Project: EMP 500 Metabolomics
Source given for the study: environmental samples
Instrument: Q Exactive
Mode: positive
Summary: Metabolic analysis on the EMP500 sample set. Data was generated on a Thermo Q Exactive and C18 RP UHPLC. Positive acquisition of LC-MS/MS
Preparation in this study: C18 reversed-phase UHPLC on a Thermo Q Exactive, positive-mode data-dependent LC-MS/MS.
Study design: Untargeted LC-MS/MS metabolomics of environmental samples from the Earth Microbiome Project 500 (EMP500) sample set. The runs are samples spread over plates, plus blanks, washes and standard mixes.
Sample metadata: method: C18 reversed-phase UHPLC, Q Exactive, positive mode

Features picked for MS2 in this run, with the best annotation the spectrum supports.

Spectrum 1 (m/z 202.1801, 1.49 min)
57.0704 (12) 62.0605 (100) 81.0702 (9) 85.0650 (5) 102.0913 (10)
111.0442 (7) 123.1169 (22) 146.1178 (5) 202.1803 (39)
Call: Level 3: C11H23NO2 | [M+H]+ | 4-Hydroxy-1-(2-hydroxyethyl)-2,2,6,6-tetramethylpiperidine or isomer | N1(CCO)C(C)(C)CC(O)CC1(C)C.
Assigned peaks: 57.0704 C4H9+ | 62.0605 C2H8NO+ | 81.0702 C6H9+ | 85.0650 C5H9O+ | 102.0913 C5H12NO+ | 123.1169 C9H15+ (C2H9NO2 lost) | 146.1178 C7H16NO2+ (C4H8 lost) | 202.1803 C11H24NO2+ precursor

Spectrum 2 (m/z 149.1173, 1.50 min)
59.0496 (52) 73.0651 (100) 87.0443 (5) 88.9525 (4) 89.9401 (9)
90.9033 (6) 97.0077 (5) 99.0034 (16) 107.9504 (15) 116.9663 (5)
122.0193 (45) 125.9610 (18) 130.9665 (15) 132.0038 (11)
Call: Ion C7H17O3+, likely [M+H]+ of C7H16O3; structure open. Estimated probability 0.94.
Assigned peaks: 59.0496 C3H7O+ (C4H10O2 lost) | 73.0651 C4H9O+ (C3H8O2 lost) | 87.0443 C4H7O2+ (C3H10O lost)

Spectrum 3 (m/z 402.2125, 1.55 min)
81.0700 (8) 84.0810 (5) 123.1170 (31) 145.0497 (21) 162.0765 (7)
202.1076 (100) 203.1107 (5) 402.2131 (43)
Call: Ion C19H32NO8+, likely [M+H]+ of C19H31NO8; structure open. Class: Carboxylic acids and derivatives. Estimated probability 0.98.
Ranked candidates for C19H31NO8 [M+H]+: CC1(C)CC(OC(=O)CCC(=O)O)CC(C)(C)N1CCOC(=O)CCC(=O)O (in silico), p=0.22 | none of these, p=0.78
Assigned peaks: 81.0700 C6H9+ | 84.0810 C5H10N+ | 123.1170 C9H15+ | 145.0497 C6H9O4+ | 162.0765 C6H12NO4+ | 202.1076 C9H16NO4+ | 402.2131 C19H32NO8+ precursor

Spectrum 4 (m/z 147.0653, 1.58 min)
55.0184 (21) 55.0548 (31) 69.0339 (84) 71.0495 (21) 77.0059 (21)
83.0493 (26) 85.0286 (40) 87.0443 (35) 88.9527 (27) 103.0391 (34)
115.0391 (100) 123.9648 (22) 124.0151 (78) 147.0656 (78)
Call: The ion is C6H11O4+. Possibly formed in the source. Estimated probability 1.00.
Assigned peaks: 55.0184 C3H3O+ (C3H8O3 lost) | 55.0548 C4H7+ (C2H4O4 lost) | 69.0339 C4H5O+ (C2H6O3 lost) | 71.0495 C4H7O+ (C2H4O3 lost) | 83.0493 C5H7O+ (CH2O2 + H2O lost) | 85.0286 C4H5O2+ (C2H6O2 lost) | 87.0443 C4H7O2+ (C2H4O2 lost) | 103.0391 C4H7O3+ (C2H4O lost) | 115.0391 C5H7O3+ (CH4O lost) | 147.0656 C6H11O4+ precursor

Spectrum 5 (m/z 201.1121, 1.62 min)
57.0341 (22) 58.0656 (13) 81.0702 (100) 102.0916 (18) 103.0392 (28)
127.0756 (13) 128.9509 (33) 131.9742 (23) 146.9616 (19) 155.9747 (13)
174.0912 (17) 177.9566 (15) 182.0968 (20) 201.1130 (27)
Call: The ion is C10H17O4+. Estimated probability 0.98.
Assigned peaks: 57.0341 C3H5O+ | 81.0702 C6H9+ | 103.0392 C4H7O3+ (C6H10O lost) | 127.0756 C7H11O2+ (C3H6O2 lost) | 201.1130 C10H17O4+ precursor

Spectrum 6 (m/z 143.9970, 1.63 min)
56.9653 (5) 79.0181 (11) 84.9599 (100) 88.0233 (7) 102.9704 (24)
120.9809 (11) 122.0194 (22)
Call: No annotation.

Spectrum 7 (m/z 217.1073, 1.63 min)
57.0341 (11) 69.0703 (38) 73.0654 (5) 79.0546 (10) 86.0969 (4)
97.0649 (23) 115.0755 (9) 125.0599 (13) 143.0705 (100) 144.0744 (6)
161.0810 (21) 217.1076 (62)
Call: Tentative composition C10H17O5+. Estimated probability 0.59.
Assigned peaks: 57.0341 C3H5O+ | 69.0703 C5H9+ | 73.0654 C4H9O+ | 79.0546 C6H7+ | 97.0649 C6H9O+ | 115.0755 C6H11O2+ | 125.0599 C7H9O2+ (C3H8O3 lost) | 143.0705 C7H11O3+ (C3H6O2 lost) | 161.0810 C7H13O4+ (C3H4O lost) | 217.1076 C10H17O5+ precursor

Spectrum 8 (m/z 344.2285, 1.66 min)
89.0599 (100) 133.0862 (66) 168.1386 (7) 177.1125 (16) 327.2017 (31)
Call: heptaethylene glycol, OCCOCCOCCOCCOCCOCCOCCO; C14H30O8, [M+NH4]+. No standard was run. Class: Organooxygen compounds. Estimated probability 0.96.
Ranked candidates for C14H30O8 [M+NH4]+: heptaethylene glycol, OCCOCCOCCOCCOCCOCCOCCO, p=0.96 | none of these, p=0.04
Assigned peaks: 89.0599 C4H9O2+ from *CCOCCO | 133.0862 C6H13O3+ from *CCOCCOCCO | 168.1386 C10H18NO+ | 177.1125 C8H17O4+ from *CCOCCOCCOCCO | 327.2017 C14H31O8+ (NH3 lost)

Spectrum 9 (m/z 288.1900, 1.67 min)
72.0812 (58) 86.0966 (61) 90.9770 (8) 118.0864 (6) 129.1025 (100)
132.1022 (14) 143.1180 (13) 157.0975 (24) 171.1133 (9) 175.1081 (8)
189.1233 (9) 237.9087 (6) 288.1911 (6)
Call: Ion C13H26N3O4+, likely [M+H]+ of C13H25N3O4; structure open. Estimated probability 0.97.
Ranked candidates for C13H25N3O4 [M+H]+: Gly-Val-Leu, CC(C)CC(NC(=O)C(NC(=O)CN)C(C)C)C(=O)O, p=0.32 | Gly-Val-Ile, CCC(C)C(NC(=O)C(NC(=O)CN)C(C)C)C(=O)O, p=0.07 | none of these, p=0.61
Assigned peaks: 72.0812 C4H10N+ | 86.0966 C5H12N+ | 118.0864 C5H12NO2+ | 129.1025 C6H13N2O+ | 132.1022 C6H14NO2+ | 143.1180 C7H15N2O+ | 157.0975 C7H13N2O2+ | 171.1133 C8H15N2O2+ | 175.1081 C7H15N2O3+ | 189.1233 C8H17N2O3+ (C5H9NO lost) | 288.1911 C13H26N3O4+ precursor

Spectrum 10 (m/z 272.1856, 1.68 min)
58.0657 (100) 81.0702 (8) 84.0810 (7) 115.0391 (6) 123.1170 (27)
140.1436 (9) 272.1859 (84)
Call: Ion C14H26NO4+, likely [M+H]+ of C14H25NO4; structure open. Estimated probability 0.98.
Ranked candidates for C14H25NO4 [M+H]+: COC(=O)CCC(=O)OC1CC(C)(C)NC(C)(C)C1, p=0.25 | CC1(C)CC(OC(=O)CCCC(=O)O)CC(C)(C)N1, p=0.23 | CC(CC(=O)OC1CC(C)(C)NC(C)(C)C1)C(=O)O, p=0.04 | none of these, p=0.48
Assigned peaks: 58.0657 C3H8N+ | 81.0702 C6H9+ | 84.0810 C5H10N+ | 115.0391 C5H7O3+ | 123.1170 C9H15+ | 140.1436 C9H18N+ | 272.1859 C14H26NO4+ precursor

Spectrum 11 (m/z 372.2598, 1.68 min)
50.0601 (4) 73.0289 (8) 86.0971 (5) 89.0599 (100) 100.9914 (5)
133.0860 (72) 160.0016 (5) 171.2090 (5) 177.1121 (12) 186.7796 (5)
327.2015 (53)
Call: Ion C16H38NO8+, likely [M+NH4]+ of C16H34O8; structure open. Estimated probability 0.93.
Ranked candidates for C16H34O8 [M+NH4]+: CCOCCOCCOCCOCCOCCOCCOCCO, p=0.20 | none of these, p=0.80
Assigned peaks: 73.0289 C3H5O2+ | 89.0599 C4H9O2+ | 133.0860 C6H13O3+ | 177.1121 C8H17O4+ | 327.2015 C14H31O8+ (C2H7N lost)

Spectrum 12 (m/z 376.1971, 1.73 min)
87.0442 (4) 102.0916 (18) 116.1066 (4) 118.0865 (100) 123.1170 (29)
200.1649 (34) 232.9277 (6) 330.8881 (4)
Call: Ion C17H30NO8+, likely [M+H]+ of C17H29NO8; structure open. Estimated probability 0.92.
Assigned peaks: 87.0442 C4H7O2+ | 102.0916 C5H12NO+ | 116.1066 C6H14NO+ | 118.0865 C5H12NO2+ | 123.1170 C9H15+ | 200.1649 C11H22NO2+

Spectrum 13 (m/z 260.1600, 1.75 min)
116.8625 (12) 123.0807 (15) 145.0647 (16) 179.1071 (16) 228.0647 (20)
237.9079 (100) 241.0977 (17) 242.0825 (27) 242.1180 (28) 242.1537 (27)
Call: Unassigned.

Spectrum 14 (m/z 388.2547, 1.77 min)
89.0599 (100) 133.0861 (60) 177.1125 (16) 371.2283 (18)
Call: Octaethylene glycol, OCCOCCOCCOCCOCCOCCOCCOCCO; C16H34O9, [M+NH4]+. No standard was run. Estimated probability 0.90.
Ranked candidates for C16H34O9 [M+NH4]+: Octaethylene glycol, OCCOCCOCCOCCOCCOCCOCCOCCO, p=0.90 | none of these, p=0.10
Assigned peaks: 89.0599 C4H9O2+ from *CCOCCO | 133.0861 C6H13O3+ from *CCOCCOCCO | 177.1125 C8H17O4+ from *CCOCCOCCOCCO | 371.2283 C16H35O9+ (NH3 lost)

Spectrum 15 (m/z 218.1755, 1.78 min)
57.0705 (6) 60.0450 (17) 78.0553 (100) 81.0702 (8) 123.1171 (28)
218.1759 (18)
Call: Ion C11H24NO3+, likely [M+H]+ of C11H23NO3; structure open. Estimated probability 0.93.
Ranked candidates for C11H23NO3 [M+H]+: CC1(C)CC(O)CC(C)(C)N1CC(O)O (in silico), p=0.12 | none of these, p=0.88
Assigned peaks: 57.0705 C4H9+ | 60.0450 C2H6NO+ | 78.0553 C2H8NO2+ | 81.0702 C6H9+ | 123.1171 C9H15+ (C2H9NO3 lost) | 218.1759 C11H24NO3+ precursor

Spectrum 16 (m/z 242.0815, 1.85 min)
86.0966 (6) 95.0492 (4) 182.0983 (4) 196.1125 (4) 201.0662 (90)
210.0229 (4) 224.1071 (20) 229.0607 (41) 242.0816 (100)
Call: No confident match or formula.

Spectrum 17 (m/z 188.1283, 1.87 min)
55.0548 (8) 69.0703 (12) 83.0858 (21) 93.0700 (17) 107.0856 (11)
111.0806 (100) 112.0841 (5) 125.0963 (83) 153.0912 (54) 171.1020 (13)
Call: The ion is C9H18NO3+. Class: Lactones. Estimated probability 1.00.
Assigned peaks: 55.0548 C4H7+ | 69.0703 C5H9+ | 83.0858 C6H11+ | 93.0700 C7H9+ (C2H9NO3 lost) | 107.0856 C8H11+ (CH7NO3 lost) | 111.0806 C7H11O+ (C2H7NO2 lost) | 125.0963 C8H13O+ (CH5NO2 lost) | 153.0912 C9H13O2+ (H2O + NH3 lost) | 171.1020 C9H15O3+ (NH3 lost)

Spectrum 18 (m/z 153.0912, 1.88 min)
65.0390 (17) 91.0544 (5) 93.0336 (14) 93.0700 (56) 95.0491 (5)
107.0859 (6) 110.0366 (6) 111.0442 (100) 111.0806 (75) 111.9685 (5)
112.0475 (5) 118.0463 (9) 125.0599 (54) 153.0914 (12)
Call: The ion is C9H13O2+. Estimated probability 1.00. May be an in-source fragment of 17.
Assigned peaks: 65.0390 C5H5+ (C4H8O2 lost) | 91.0544 C7H7+ (C2H6O2 lost) | 93.0336 C6H5O+ (C3H8O lost) | 93.0700 C7H9+ (C2H4O2 lost) | 95.0491 C6H7O+ (C3H6O lost) | 107.0859 C8H11+ (CH2O2 lost) | 111.0442 C6H7O2+ (C3H6 lost) | 111.0806 C7H11O+ (C2H2O lost) | 125.0599 C7H9O2+ (C2H4 lost) | 153.0914 C9H13O2+ precursor

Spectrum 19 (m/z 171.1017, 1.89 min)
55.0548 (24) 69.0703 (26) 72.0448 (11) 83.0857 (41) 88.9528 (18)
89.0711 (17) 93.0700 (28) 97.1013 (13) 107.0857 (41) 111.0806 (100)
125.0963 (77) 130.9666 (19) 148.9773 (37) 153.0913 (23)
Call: The ion is C9H15O3+. Estimated probability 1.00.
Assigned peaks: 55.0548 C4H7+ | 69.0703 C5H9+ | 83.0857 C6H11+ (C3H4O3 lost) | 93.0700 C7H9+ (C2H6O3 lost) | 97.1013 C7H13+ (C2H2O3 lost) | 107.0857 C8H11+ (CH2O2 + H2O lost) | 111.0806 C7H11O+ (C2H4O2 lost) | 125.0963 C8H13O+ (CH2O2 lost) | 153.0913 C9H13O2+ (H2O lost)

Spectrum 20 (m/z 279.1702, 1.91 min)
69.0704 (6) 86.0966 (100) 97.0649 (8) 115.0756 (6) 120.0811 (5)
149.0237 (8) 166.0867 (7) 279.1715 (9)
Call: Ion C15H23N2O3+, likely [M+H]+ of C15H22N2O3; structure open. Estimated probability 0.96.
Ranked candidates for C15H22N2O3 [M+H]+: H-Ile-Phe, CCC(C)C(N)C(=O)NC(Cc1ccccc1)C(=O)O, p=0.21 | H-Leu-Phe-OH, CC(C)CC(N)C(=O)NC(Cc1ccccc1)C(=O)O, p=0.08 | none of these, p=0.71
Assigned peaks: 69.0704 C5H9+ | 86.0966 C5H12N+ | 97.0649 C6H9O+ | 115.0756 C6H11O2+ | 120.0811 C8H10N+ | 149.0237 C8H5O3+ | 166.0867 C9H12NO2+ | 279.1715 C15H23N2O3+ precursor

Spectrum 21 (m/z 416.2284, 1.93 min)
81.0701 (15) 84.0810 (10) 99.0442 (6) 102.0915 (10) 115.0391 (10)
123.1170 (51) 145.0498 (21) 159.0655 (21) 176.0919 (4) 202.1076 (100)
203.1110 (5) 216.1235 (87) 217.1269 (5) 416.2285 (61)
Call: Ion C20H34NO8+, likely [M+H]+ of C20H33NO8; structure open. Estimated probability 0.94.
Ranked candidates for C20H33NO8 [M+H]+: COC(=O)CCC(=O)OC1CC(C)(C)N(CCOC(=O)CCC(=O)O)C(C)(C)C1 (in silico), p=0.21 | none of these, p=0.79
Assigned peaks: 81.0701 C6H9+ | 84.0810 C5H10N+ | 99.0442 C5H7O2+ | 102.0915 C5H12NO+ | 115.0391 C5H7O3+ | 123.1170 C9H15+ | 145.0498 C6H9O4+ | 159.0655 C7H11O4+ | 176.0919 C7H14NO4+ | 202.1076 C9H16NO4+ | 216.1235 C10H18NO4+ | 416.2285 C20H34NO8+ precursor

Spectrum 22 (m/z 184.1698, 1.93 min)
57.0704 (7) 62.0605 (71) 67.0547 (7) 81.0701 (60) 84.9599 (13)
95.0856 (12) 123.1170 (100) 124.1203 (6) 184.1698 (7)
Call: The ion is C11H22NO+. Estimated probability 0.99.
Assigned peaks: 57.0704 C4H9+ | 62.0605 C2H8NO+ | 67.0547 C5H7+ | 81.0701 C6H9+ | 95.0856 C7H11+ (C4H11NO lost) | 123.1170 C9H15+ (C2H7NO lost) | 184.1698 C11H22NO+ precursor

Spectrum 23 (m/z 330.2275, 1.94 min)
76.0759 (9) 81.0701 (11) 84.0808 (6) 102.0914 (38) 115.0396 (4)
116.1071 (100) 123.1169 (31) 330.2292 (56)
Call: Ion C17H32NO5+, likely [M+H]+ of C17H31NO5; structure open. Estimated probability 0.94.
Ranked candidates for C17H31NO5 [M+H]+: COCCN1C(C)(C)CC(OC(=O)CCCC(=O)O)CC1(C)C (in silico), p=0.09 | COCCN1C(C)(C)CC(OC(=O)CCC(=O)OC)CC1(C)C (in silico), p=0.06 | none of these, p=0.85
Assigned peaks: 76.0759 C3H10NO+ | 81.0701 C6H9+ | 84.0808 C5H10N+ | 102.0914 C5H12NO+ | 115.0396 C5H7O3+ | 116.1071 C6H14NO+ | 123.1169 C9H15+ | 330.2292 C17H32NO5+ precursor

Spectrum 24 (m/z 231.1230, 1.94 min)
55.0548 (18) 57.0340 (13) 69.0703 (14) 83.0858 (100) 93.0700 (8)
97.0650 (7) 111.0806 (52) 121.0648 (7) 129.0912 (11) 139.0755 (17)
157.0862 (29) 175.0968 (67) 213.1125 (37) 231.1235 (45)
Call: The ion is C11H19O5+. Estimated probability 0.99.
Assigned peaks: 55.0548 C4H7+ | 57.0340 C3H5O+ | 69.0703 C5H9+ | 83.0858 C6H11+ | 93.0700 C7H9+ | 97.0650 C6H9O+ | 111.0806 C7H11O+ | 121.0648 C8H9O+ | 129.0912 C7H13O2+ | 139.0755 C8H11O2+ (C3H8O3 lost) | 157.0862 C8H13O3+ (C3H6O2 lost) | 175.0968 C8H15O4+ (C3H4O lost) | 213.1125 C11H17O4+ (H2O lost) | 231.1235 C11H19O5+ precursor

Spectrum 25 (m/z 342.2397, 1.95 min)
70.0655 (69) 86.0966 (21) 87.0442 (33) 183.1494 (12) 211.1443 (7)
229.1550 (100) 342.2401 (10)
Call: Neutral formula C17H31N3O4 ([M+H]+); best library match diprotin A, SMILES CCC(C)C(N)C(=O)N1CCCC1C(=O)NC(C(=O)O)C(C)CC. Stereochemistry is not determined.
Assigned peaks: 70.0655 C4H8N+ | 86.0966 C5H12N+ | 183.1494 C10H19N2O+ | 211.1443 C11H19N2O2+ | 229.1550 C11H21N2O3+ | 342.2401 C17H32N3O4+ precursor

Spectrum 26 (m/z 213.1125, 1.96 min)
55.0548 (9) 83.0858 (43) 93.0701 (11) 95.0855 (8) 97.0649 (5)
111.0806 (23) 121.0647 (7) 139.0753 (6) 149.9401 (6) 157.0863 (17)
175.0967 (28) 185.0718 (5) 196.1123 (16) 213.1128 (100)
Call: The ion is C11H17O4+. Estimated probability 0.99.
Ranked candidates: 8-oxo-8-prop-2-ynoxyoctanoic acid, C#CCOC(=O)CCCCCCC(=O)O as [M+H]+, p=0.26 | 8-(oxiran-2-ylmethoxy)-8-oxooctanoic acid, O=C(O)CCCCCCC(=O)OCC1CO1 as [M+H-H2O]+, p=0.12 | none of these, p=0.62
Assigned peaks: 55.0548 C4H7+ | 83.0858 C6H11+ | 93.0701 C7H9+ | 95.0855 C7H11+ | 97.0649 C6H9O+ | 111.0806 C7H11O+ | 121.0647 C8H9O+ (C3H8O3 lost) | 139.0753 C8H11O2+ (C3H6O2 lost) | 157.0863 C8H13O3+ (C3H4O lost) | 175.0967 C8H15O4+ (C3H2 lost) | 213.1128 C11H17O4+ precursor

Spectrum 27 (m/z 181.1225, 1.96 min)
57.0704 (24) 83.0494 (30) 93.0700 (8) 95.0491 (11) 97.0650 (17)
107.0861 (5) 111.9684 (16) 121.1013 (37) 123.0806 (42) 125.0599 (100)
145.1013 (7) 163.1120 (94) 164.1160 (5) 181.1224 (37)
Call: The ion is C11H17O2+. Estimated probability 1.00.
Assigned peaks: 57.0704 C4H9+ | 83.0494 C5H7O+ (C6H10O lost) | 93.0700 C7H9+ (C4H8O2 lost) | 95.0491 C6H7O+ (C5H10O lost) | 97.0650 C6H9O+ (C5H8O lost) | 107.0861 C8H11+ (C3H6O2 lost) | 121.1013 C9H13+ (C2H4O2 lost) | 123.0806 C8H11O+ (C3H6O lost) | 125.0599 C7H9O2+ (C4H8 lost) | 145.1013 C11H13+ (2 H2O lost) | 163.1120 C11H15O+ (H2O lost) | 181.1224 C11H17O2+ precursor

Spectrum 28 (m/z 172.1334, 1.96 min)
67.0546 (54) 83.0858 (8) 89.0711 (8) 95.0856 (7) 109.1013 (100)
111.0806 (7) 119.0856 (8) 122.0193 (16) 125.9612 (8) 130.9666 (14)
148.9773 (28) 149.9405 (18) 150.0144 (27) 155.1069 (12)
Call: Ion C9H18NO2+, likely [M+NH4]+ of C9H14O2; structure open. Estimated probability 0.93.
Assigned peaks: 67.0546 C5H7+ | 83.0858 C6H11+ (C3H7NO2 lost) | 95.0856 C7H11+ (C2H7NO2 lost) | 109.1013 C8H13+ (CH5NO2 lost) | 111.0806 C7H11O+ (C2H7NO lost) | 119.0856 C9H11+ (2 H2O + NH3 lost) | 155.1069 C9H15O2+ (NH3 lost)

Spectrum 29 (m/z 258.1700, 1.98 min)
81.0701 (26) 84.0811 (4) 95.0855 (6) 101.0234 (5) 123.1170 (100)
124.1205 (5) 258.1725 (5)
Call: The ion is C13H24NO4+. Estimated probability 1.00.
Assigned peaks: 81.0701 C6H9+ | 95.0855 C7H11+ | 101.0234 C4H5O3+ | 123.1170 C9H15+ | 258.1725 C13H24NO4+ precursor

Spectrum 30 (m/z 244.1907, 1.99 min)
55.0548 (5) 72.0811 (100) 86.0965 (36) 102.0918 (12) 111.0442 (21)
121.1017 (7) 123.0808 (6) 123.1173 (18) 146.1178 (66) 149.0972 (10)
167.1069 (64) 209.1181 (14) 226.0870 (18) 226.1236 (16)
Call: The ion is C13H26NO3+. Estimated probability 0.96.
Assigned peaks: 55.0548 C4H7+ | 72.0811 C4H10N+ | 86.0965 C5H12N+ | 102.0918 C5H12NO+ | 111.0442 C6H7O2+ | 121.1017 C9H13+ | 123.0808 C8H11O+ | 123.1173 C9H15+ | 146.1178 C7H16NO2+ (C6H10O lost) | 149.0972 C10H13O+ (C3H13NO2 lost) | 167.1069 C10H15O2+ (C3H11NO lost)

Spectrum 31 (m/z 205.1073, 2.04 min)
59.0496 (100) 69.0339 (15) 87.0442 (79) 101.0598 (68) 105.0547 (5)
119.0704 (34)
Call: Ion C9H17O5+, likely [M+H]+ of C9H16O5; structure open. Estimated probability 0.98.
Ranked candidates for C9H16O5 [M+H]+: [(2R)-4-methoxy-4-oxobutan-2-yl] (3R)-3-hydroxybutanoate, COC(=O)CC(C)OC(=O)CC(C)O (in silico), p=0.11 | none of these, p=0.89
Assigned peaks: 59.0496 C3H7O+ | 69.0339 C4H5O+ | 87.0442 C4H7O2+ | 101.0598 C5H9O2+ | 105.0547 C4H9O3+ | 119.0704 C5H11O3+ (C4H6O2 lost)

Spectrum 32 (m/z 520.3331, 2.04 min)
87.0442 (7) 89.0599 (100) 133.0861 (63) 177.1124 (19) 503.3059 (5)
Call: undecaethylene glycol, C22H46O12, [M+NH4]+, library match (level 2). SMILES OCCOCCOCCOCCOCCOCCOCCOCCOCCOCCOCCO.
Assigned peaks: 87.0442 C4H7O2+ | 89.0599 C4H9O2+ from *CCOCCO | 133.0861 C6H13O3+ from *CCOCCOCCO | 177.1124 C8H17O4+ from *CCOCCOCCOCCO | 503.3059 C22H47O12+ (NH3 lost)

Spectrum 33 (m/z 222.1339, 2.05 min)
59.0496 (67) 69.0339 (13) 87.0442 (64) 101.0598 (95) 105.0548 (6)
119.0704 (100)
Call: The ion is C9H20NO5+. Estimated probability 1.00.
Assigned peaks: 59.0496 C3H7O+ | 69.0339 C4H5O+ | 87.0442 C4H7O2+ | 101.0598 C5H9O2+ | 105.0548 C4H9O3+ | 119.0704 C5H11O3+
